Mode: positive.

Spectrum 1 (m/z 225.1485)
strong (>30%): 57.070 [C4H9+] 71.049 [C4H7O+] 81.070 [C6H9+] 95.086 [C7H11+] 99.044 [C5H7O2+] 109.101 [C8H13+] 123.044 [C7H7O2+] 207.138 [C13H19O2+] 225.148 [C13H21O3+ (precursor)]
medium (5-30%): 67.054 [C5H7+] 69.070 [C5H9+] 83.086 [C6H11+] 85.065 [C5H9O+] 93.070 [C7H9+] 95.049 [C6H7O+] 97.065 [C6H9O+] 97.101 [C7H13+] 107.085 [C8H11+] 109.065 [C7H9O+] 119.086 [C9H11+] 121.101 123.080 [C8H11O+] 123.117 [C9H15+] 133.101 [C10H13+] 137.096 [C9H13O+] 137.133 [C10H17+] 147.117 [C11H15+] 155.070 [C8H11O3+] 161.097 [C11H13O+] 161.132 [C12H17+] 165.055 165.091 [C10H13O2+] 179.107 [C11H15O2+] 189.127 [C13H17O+] 189.164 207.101
ID: Likely formula C13H20O3 ([M+H]+, ion C13H21O3+). It comes off at 2.2 min.

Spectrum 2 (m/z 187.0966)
strong (>30%): 81.070 [C6H9+] 95.086 [C7H11+] 123.080 [C8H11O+] 123.117
medium (5-30%): 55.935 57.070 [C4H9+] 67.054 [C5H7+] 71.049 [C4H7O+] 79.054 [C6H7+] 83.086 [C6H11+] 85.065 [C5H9O+] 88.022 99.080 [C6H11O+] 105.070 [C8H9+] 105.935 107.086 [C8H11+] 109.065 [C7H9O+] 109.101 [C8H13+] 113.023 [C5H5O3+] 113.060 [C6H9O2+] 119.975 123.945 124.084 127.039 [C6H7O3+] 127.075 [C7H11O2+] 128.951 133.101 137.060 [C8H9O2+] 141.091 [C8H13O2+] 146.962 151.075 [C9H11O2+] 163.940 164.030 169.086 [C9H13O3+] 181.951 187.096 [C9H15O4+ (precursor)]
ID: The ion is C9H15O4+. It comes off at 2.3 min.

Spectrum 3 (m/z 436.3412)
strong (>30%): 149.023 [C8H5O3+]
medium (5-30%): 57.070 [C4H9+] 71.085 [C5H11+] 167.034 [C8H7O4+] 212.972 226.951 230.982 270.042 288.053 339.078 357.087 380.055 391.261
weak (<5%): 235.953 272.081 287.048 338.011 347.021 353.999 380.102 394.069 413.153 414.280
ID: The ion is C26H46NO4+. Likely class: Benzene and substituted derivatives. It comes off at 2.7 min.
Candidates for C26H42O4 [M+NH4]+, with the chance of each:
  Diisononyl phthalate, CC(C)CCCCCCOC(=O)c1ccccc1C(=O)OCCCCCCC(C)C (0.39)
  Dinonyl phthalate, CCCCCCCCCOC(=O)c1ccccc1C(=O)OCCCCCCCCC (0.04)
  something else (0.57)

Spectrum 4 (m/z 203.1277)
strong (>30%): 97.101 [C7H13+] 125.096 [C8H13O+] 139.982 161.096 203.127 [C10H19O4+ (precursor)]
medium (5-30%): 55.055 [C4H7+] 57.070 [C4H9+] 62.060 67.054 [C5H7+] 69.034 [C4H5O+] 69.070 [C5H9+] 79.054 [C6H7+] 81.070 [C6H9+] 83.086 [C6H11+] 84.960 91.054 [C7H7+] 93.070 [C7H9+] 95.085 [C7H11+] 102.091 107.085 [C8H11+] 123.081 [C8H11O+] 135.080 [C9H11O+] 143.034 153.091 [C9H13O2+] 157.101 162.007 163.017 167.107 [C10H15O2+] 175.075 175.111 179.998 181.028 184.133 185.060 185.096 187.096 [C9H15O4+]
ID: Likely formula C10H18O4 ([M+H]+, ion C10H19O4+). It comes off at 2.7 min.
Candidates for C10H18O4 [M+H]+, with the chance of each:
  COC(=O)CCCCCCCC(=O)O (0.26)
  Sebacic acid, O=C(O)CCCCCCCCC(=O)O (0.12)
  something else (0.62)

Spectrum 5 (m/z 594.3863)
strong (>30%): 58.065 [C3H8N+] 100.112 [C6H14N+] 114.055 [C5H8NO2+] 143.082 [C6H11N2O2+] 194.118 [C11H16NO2+] 439.291 [C22H39N4O5+] 467.286 [C23H39N4O6+] 594.386 [C30H52N5O7+ (precursor)]
medium (5-30%): 70.065 86.060 [C4H8NO+] 91.057 157.097 [C7H13N2O2+] 161.092 [C6H13N2O3+] 166.123 184.133 195.121 212.128 [C11H18NO3+] 213.160 241.155 257.150 [C12H21N2O4+] 269.150 326.207 [C16H28N3O4+] 354.202 440.294 453.307 [C23H41N4O5+] 468.289 481.301 [C24H41N4O6+] 566.390
weak (<5%): 183.149 199.144 224.164 279.206 [C16H27N2O2+] 297.181 327.211 354.240 [C18H32N3O4+] 356.071
ID: Level 3: related to the [M+H]+ ion of cyclo[N(Me)Ala-bAla-D-OLeu-Pro-Ile-N(Me)Ile], CCC(C)C1NC(=O)C2CCCN2C(=O)C(CC(C)C)OC(=O)CCNC(=O)C(C)N(C)C(=O)C(C(C)CC)N(C)C1=O, with -CH2 (-14.0157 Da). Likely C30H51N5O7, observed as [M+H]+. The link is tentative. It comes off at 3.3 min.

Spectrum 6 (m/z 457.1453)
strong (>30%): 278.050 [C9H12NO9+] 457.145 [C19H25N2O11+ (precursor)]
medium (5-30%): 180.102 [C10H14NO2+] 439.134 [C19H23N2O10+]
weak (<5%): 124.039 [C6H6NO2+] 138.091 [C8H12NO+] 162.091 260.039 [C9H10NO8+] 277.055 [C10H13O9+] 279.052 296.060 [C9H14NO10+] 303.046 319.077 323.678 362.071 [C13H16NO11+] 363.141 397.124 400.074 401.082 [C15H17N2O11+] 415.135 [C17H23N2O10+] 421.121 433.144 440.136 442.085 443.088
ID: Best formula C19H24N2O11 as [M+H]+; not identified further. It comes off at 3.5 min.

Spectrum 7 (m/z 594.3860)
strong (>30%): 58.065 [C3H8N+] 100.112 [C6H14N+] 114.055 [C5H8NO2+] 143.082 [C6H11N2O2+] 194.118 [C11H16NO2+] 439.291 [C22H39N4O5+] 467.286 [C23H39N4O6+] 594.386 [C30H52N5O7+ (precursor)]
medium (5-30%): 70.065 86.060 [C4H8NO+] 157.097 [C7H13N2O2+] 161.092 [C6H13N2O3+] 166.123 184.133 195.121 212.128 [C11H18NO3+] 213.160 241.155 257.150 [C12H21N2O4+] 269.150 279.207 [C16H27N2O2+] 326.207 [C16H28N3O4+] 354.202 440.294 453.307 [C23H41N4O5+] 468.289 481.301 [C24H41N4O6+] 566.391
weak (<5%): 91.057 183.149 224.165 258.153 271.165 [C13H23N2O4+] 297.181 327.210 354.240 [C18H32N3O4+]
ID: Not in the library, but it fragments like cyclo[N(Me)Ala-bAla-D-OLeu-Pro-Ile-N(Me)Ile] (CCC(C)C1NC(=O)C2CCCN2C(=O)C(CC(C)C)OC(=O)CCNC(=O)C(C)N(C)C(=O)C(C(C)CC)N(C)C1=O) offset by -14.0157 = -CH2. Likely C30H51N5O7, observed as [M+H]+. The scaffold is a hypothesis. It comes off at 3.6 min.

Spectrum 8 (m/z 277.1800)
strong (>30%): 145.101 [C11H13+] 159.117 [C12H15+] 187.112 [C13H15O+] 212.972 226.951 231.174 [C16H23O+] 235.988 259.169 [C17H23O2+] 272.081 277.180 [C17H25O3+ (precursor)]
medium (5-30%): 57.070 [C4H9+] 71.049 [C4H7O+] 91.054 [C7H7+] 105.070 [C8H9+] 117.070 [C9H9+] 119.086 [C9H11+] 146.105 149.059 [C9H9O2+] 157.101 [C12H13+] 161.096 [C11H13O+] 161.133 [C12H17+] 171.117 [C13H15+] 173.132 [C13H17+] 187.148 [C14H19+] 188.115 189.164 [C14H21+] 205.122 [C13H17O2+] 213.164 [C16H21+] 217.159 [C15H21O+] 230.982 231.065 232.178 235.169 [C15H23O2+] 241.158 [C17H21O+] 253.999 259.062
ID: The ion is C17H25O3+. It comes off at 3.9 min.

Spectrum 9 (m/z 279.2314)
strong (>30%): 67.054 [C5H7+] 81.070 [C6H9+] 95.086 [C7H11+] 113.096 [C7H13O+] 149.023 279.232 [C18H31O2+ (precursor)]
medium (5-30%): 57.070 [C4H9+] 69.070 [C5H9+] 70.065 71.086 [C5H11+] 79.054 [C6H7+] 83.086 [C6H11+] 85.101 [C6H13+] 91.054 [C7H7+] 93.070 [C7H9+] 97.065 [C6H9O+] 97.101 [C7H13+] 99.080 [C6H11O+] 107.086 [C8H11+] 109.101 [C8H13+] 119.086 [C9H11+] 121.101 123.117 [C9H15+] 131.085 [C10H11+] 133.101 [C10H13+] 135.117 [C10H15+] 137.133 [C10H17+] 147.117 [C11H15+] 149.132 [C11H17+] 151.148 [C11H19+] 165.127 [C11H17O+] 166.122 173.132 223.133 243.211 [C18H27+] 261.222 [C18H29O+]
ID: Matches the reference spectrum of FA 18:2;O: C18H32O3, ion [M+H-H2O]+. Only the carbons, unsaturation and extra oxygens of the chain are known. (fatty acid). It comes off at 4.2 min.

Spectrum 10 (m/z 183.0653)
strong (>30%): 95.049 [C6H7O+] 123.044 [C7H7O2+] 141.055 [C7H9O3+]
medium (5-30%): 95.086 [C7H11+] 105.034 [C7H5O+] 113.964 123.080 125.060 [C7H9O2+] 131.974 137.096 139.075 [C8H11O2+] 140.047 [C7H8O3+•] 155.070 [C8H11O3+] 159.969 165.091 183.066 [C9H11O4+ (precursor)]
weak (<5%): 53.039 55.018 67.054 71.049 72.937 81.070 93.070 97.065 98.984 99.044 109.101 119.086 124.047 127.016 141.959 142.059 147.080 154.990 166.085 167.070
ID: Likely formula C9H10O4 ([M+H]+, ion C9H11O4+). It comes off at 4.5 min.
Candidates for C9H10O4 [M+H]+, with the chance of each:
  Syringaldehyde, COc1cc(C=O)cc(OC)c1O (0.34)
  (5-hydroxy-4-methylidene-4H-pyran-2-yl)methyl acetate, C=C1C=C(COC(C)=O)OC=C1O (0.04)
  something else (0.62)

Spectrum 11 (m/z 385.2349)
strong (>30%): 177.052 [C8H10NaO3+] 385.234 [C22H34NaO4+ (precursor)]
medium (5-30%): 81.070 [C6H9+] 93.070 [C7H9+] 95.086 [C7H11+] 107.086 [C8H11+] 109.101 [C8H13+] 121.101 231.172 [C14H24NaO+]
weak (<5%): 67.054 69.070 83.049 105.070 [C8H9+] 119.086 [C9H11+] 123.117 [C9H15+] 133.101 [C10H13+] 135.117 [C10H15+] 145.101 [C11H13+] 147.117 [C11H15+] 149.133 [C11H17+] 151.075 157.101 159.117 [C12H15+] 161.132 [C12H17+] 163.148 [C12H19+] 173.132 178.055 185.133 [C14H17+] 201.128 201.164 203.143 213.128 215.179 [C16H23+] 231.139 [C15H19O2+] 349.253 367.264
ID: Likely formula C22H34O4 ([M+Na]+, ion C22H34NaO4+). Likely class: Prenol lipids. It comes off at 4.9 min.

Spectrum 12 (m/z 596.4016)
strong (>30%): 114.055 [C5H8NO2+] 175.108 [C7H15N2O3+] 182.118 [C10H16NO2+] 469.301 [C23H41N4O6+]
medium (5-30%): 58.065 [C3H8N+] 86.060 [C4H8NO+] 100.112 [C6H14N+] 157.097 [C7H13N2O2+] 194.118 [C11H16NO2+] 213.160 [C11H21N2O2+] 271.165 [C13H23N2O4+] 295.201 [C16H27N2O3+] 302.207 [C14H28N3O4+] 328.223 [C16H30N3O4+] 440.294 470.305 596.401 [C30H54N5O7+ (precursor)]
weak (<5%): 69.070 143.081 176.111 181.133 183.122 184.133 186.113 195.121 199.144 224.164 241.191 243.170 288.192 296.204 323.678 356.217 439.291 441.303 468.289
ID: Likely formula C30H53N5O7 ([M+H]+, ion C30H54N5O7+). Likely class: Peptidomimetics. It comes off at 5.1 min.

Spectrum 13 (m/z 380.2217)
strong (>30%): 380.221 [C24H30NO3+ (precursor)]
medium (5-30%): 81.070 [C6H9+] 93.070 [C7H9+] 95.086 [C7H11+] 98.024 [C4H4NO2+] 109.101 [C8H13+] 121.065 [C8H9O+] 138.055 [C7H8NO2+] 139.075 [C8H11O2+] 152.071 [C8H10NO2+] 155.086 [C12H11+] 156.066 [C7H10NO3+] 157.101 [C12H13+] 159.117 [C12H15+] 169.101 [C13H13+] 170.081 [C8H12NO3+] 183.117 [C14H15+] 185.132 [C14H17+] 208.097 [C11H14NO3+] 211.148 [C16H19+] 225.164 [C17H21+] 237.164 [C18H21+] 238.170 239.179 [C18H23+] 243.174 [C17H23O+] 249.164 [C19H21+] 251.179 [C19H23+] 277.159 [C20H21O+] 279.175 [C20H23O+] 280.133 [C18H18NO2+] 305.154 [C21H21O2+] 308.164 [C20H22NO2+] 336.196 [C22H26NO2+] 339.155 362.208 363.233
ID: Ion formula probably C24H30NO3+. It comes off at 5.2 min.

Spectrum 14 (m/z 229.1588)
strong (>30%): 211.148 [C16H19+] 229.159 [C16H21O+ (precursor)]
medium (5-30%): 145.101 [C11H13+] 169.101 [C13H13+] 170.109 [C13H14+•] 171.117 [C13H15+] 172.125 [C13H16+•] 183.117 [C14H15+] 187.112 [C13H15O+] 196.125 [C15H16+•]
weak (<5%): 55.054 67.053 69.069 [C5H9+] 81.069 83.084 85.064 95.084 109.101 [C8H13+] 119.086 127.032 133.101 143.085 [C11H11+] 147.117 [C11H15+] 155.085 [C12H11+] 157.101 [C12H13+] 159.117 [C12H15+] 161.096 [C11H13O+] 173.096 [C12H13O+] 175.149 [C13H19+] 181.101 182.109 185.101 186.140 187.148 [C14H19+] 188.116 212.151
ID: The ion is C16H21O+. It comes off at 5.2 min.

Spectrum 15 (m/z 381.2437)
strong (>30%): 93.070 [C7H9+] 95.086 [C7H11+] 121.065 [C8H9O+] 139.075 [C8H11O2+] 152.071 157.101 [C12H13+] 159.117 [C12H15+] 170.081 183.117 [C14H15+] 185.133 [C14H17+] 211.148 [C16H19+] 225.164 [C17H21+] 237.164 [C18H21+] 238.169 243.175 [C17H23O+] 249.164 [C19H21+] 251.180 [C19H23+] 264.187 [C20H24+•] 269.190 [C19H25O+] 277.159 [C20H21O+] 279.175 [C20H23O+] 282.198 [C20H26O+•] 336.196 363.232 [C25H31O2+]
medium (5-30%): 98.024 107.086 [C8H11+] 145.101 [C11H13+] 156.066 169.101 [C13H13+] 197.132 [C15H17+] 201.128 [C14H17O+] 223.148 [C17H19+] 226.167 305.153 308.165 341.135
ID: The ion is C25H33O3+. It comes off at 5.2 min.

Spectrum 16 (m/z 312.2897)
strong (>30%): 86.060 [C4H8NO+] 294.279 [C19H36NO+]
medium (5-30%): 55.055 [C4H7+] 56.050 [C3H6N+] 57.070 [C4H9+] 67.054 [C5H7+] 68.050 [C4H6N+] 69.070 [C5H9+] 79.054 [C6H7+] 81.070 [C6H9+] 83.086 [C6H11+] 91.054 [C7H7+] 93.070 [C7H9+] 95.086 [C7H11+] 97.101 [C7H13+] 105.070 [C8H9+] 107.086 [C8H11+] 109.101 [C8H13+] 119.086 [C9H11+] 121.101 133.101 [C10H13+] 147.117 [C11H15+] 259.242 [C19H31+] 264.269 [C18H34N+] 276.268 [C19H34N+] 295.282
weak (<5%): 60.045 71.086 [C5H11+] 94.065 97.065 100.076 [C5H10NO+] 108.081 111.117 [C8H15+] 123.117 135.117 [C10H15+] 294.213
ID: The ion is C19H38NO2+. It comes off at 5.4 min.

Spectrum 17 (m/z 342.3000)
strong (>30%): 60.045 [C2H6NO+] 88.076 [C4H10NO+] 280.263 [C18H34NO+] 298.274 [C18H36NO2+] 342.300 [C20H40NO3+ (precursor)]
medium (5-30%): 67.054 [C5H7+] 69.070 [C5H9+] 81.070 [C6H9+] 83.086 [C6H11+] 95.049 [C6H7O+] 95.086 [C7H11+] 109.101 [C8H13+] 119.086 [C9H11+] 123.044 [C7H7O2+] 155.070 [C8H11O3+] 187.148 [C14H19+] 189.164 324.289 [C20H38NO2+]
weak (<5%): 62.060 86.060 93.070 [C7H9+] 97.101 105.070 107.086 [C8H11+] 121.101 123.117 133.101 [C10H13+] 145.101 [C11H13+] 147.117 [C11H15+] 250.253 [C17H32N+] 262.252 281.267 293.189 299.277 311.200 325.216
ID: Ion formula probably C20H40NO3+. It comes off at 5.5 min.

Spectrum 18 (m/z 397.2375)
strong (>30%): 253.195 [C19H25+]
medium (5-30%): 69.070 [C5H9+] 81.070 [C6H9+] 95.086 [C7H11+] 105.070 [C8H9+] 107.086 [C8H11+] 109.101 [C8H13+] 119.086 [C9H11+] 121.101 133.101 [C10H13+] 135.117 [C10H15+] 145.101 [C11H13+] 147.117 [C11H15+] 152.034 157.101 [C12H13+] 159.117 [C12H15+] 161.133 [C12H17+] 170.045 171.117 [C13H15+] 173.132 [C13H17+] 188.055 201.127 [C14H17O+] 215.179 [C16H23+] 229.195 [C17H25+] 247.148 [C19H19+] 251.143 [C18H19O+] 254.199 265.159 [C19H21O+] 275.143 283.242 [C21H31+] 293.154 [C20H21O2+] 333.221 [C24H29O+] 361.216 [C25H29O2+] 373.227 379.226 [C25H31O3+] 379.300
ID: The ion is C25H33O4+. It comes off at 5.5 min.

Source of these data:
MS platform: Q Exactive
Method: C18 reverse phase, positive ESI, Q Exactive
Run type: pooled QC
Data set: Chemical and Genetic Fungal Diversity
